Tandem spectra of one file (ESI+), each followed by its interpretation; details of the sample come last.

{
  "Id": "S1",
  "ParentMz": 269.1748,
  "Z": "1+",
  "peaks": [[69.071, 18, "C5H9+"], [81.071, 31, "C6H9+"], [95.050, 14, "C6H7O+"], [95.086, 28, "C7H11+"], [97.065, 23, "C6H9O+"], [107.086, 20, "C8H11+"], [109.102, 27, "C8H13+"], [111.045, 16, "C6H7O2+"], [111.081, 17, "C7H11O+"], [113.060, 13, "C6H9O2+"], [115.076, 19, "C6H11O2+"], [121.102, 21, "C9H13+"], [123.081, 65, "C8H11O+"], [123.117, 14, "C9H15+"], [125.060, 24, "C7H9O2+"], [135.117, 16, "C10H15+"], [137.133, 14, "C10H17+"], [153.055, 100, "C8H9O3+"], [165.091, 20, "C10H13O2+"], [191.107, 14, "C12H15O2+"], [211.097, 29, "C11H15O4+"], [233.154, 25, "C15H21O2+"]]
}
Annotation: Likely formula C15H24O4 ([M+H]+, ion C15H25O4+). (p = 0.84). Retention 767 s.

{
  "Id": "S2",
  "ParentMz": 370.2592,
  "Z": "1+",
  "peaks": [[285.010, 3], [324.254, 20, "C19H34NO3+"], [334.238, 100, "C20H32NO3+"], [335.241, 5], [352.249, 43, "C20H34NO4+"], [353.249, 8]]
}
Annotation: Composition C20H36NO5+; not identified further. (p = 0.98). Retention 767 s.

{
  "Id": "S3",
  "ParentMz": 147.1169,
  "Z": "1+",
  "peaks": [[55.055, 3, "C4H7+"], [67.055, 6, "C5H7+"], [69.071, 3, "C5H9+"], [79.055, 4, "C6H7+"], [81.071, 5, "C6H9+"], [84.082, 4], [87.045, 2], [91.055, 33, "C7H7+"], [93.071, 4, "C7H9+"], [101.060, 6], [103.055, 3, "C8H7+"], [105.070, 53, "C8H9+"], [106.905, 4], [117.070, 3], [118.066, 3], [119.069, 19], [119.086, 67, "C9H11+"], [123.965, 6], [129.070, 3], [130.087, 2], [145.101, 3], [147.117, 100, "C11H15+ (precursor)"]]
}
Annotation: Composition C11H15+; not identified further. (p = 1.00). Retention 767 s.

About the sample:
Species: Mus musculus
Acquired on: Q-Exactive
Study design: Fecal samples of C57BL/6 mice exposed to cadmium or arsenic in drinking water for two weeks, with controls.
This injection: material: feces; time: 2 weeks exposure; medium: drinking water; method: nanoLC Q-Exactive positive DDA; strain: C57BL/6
Project: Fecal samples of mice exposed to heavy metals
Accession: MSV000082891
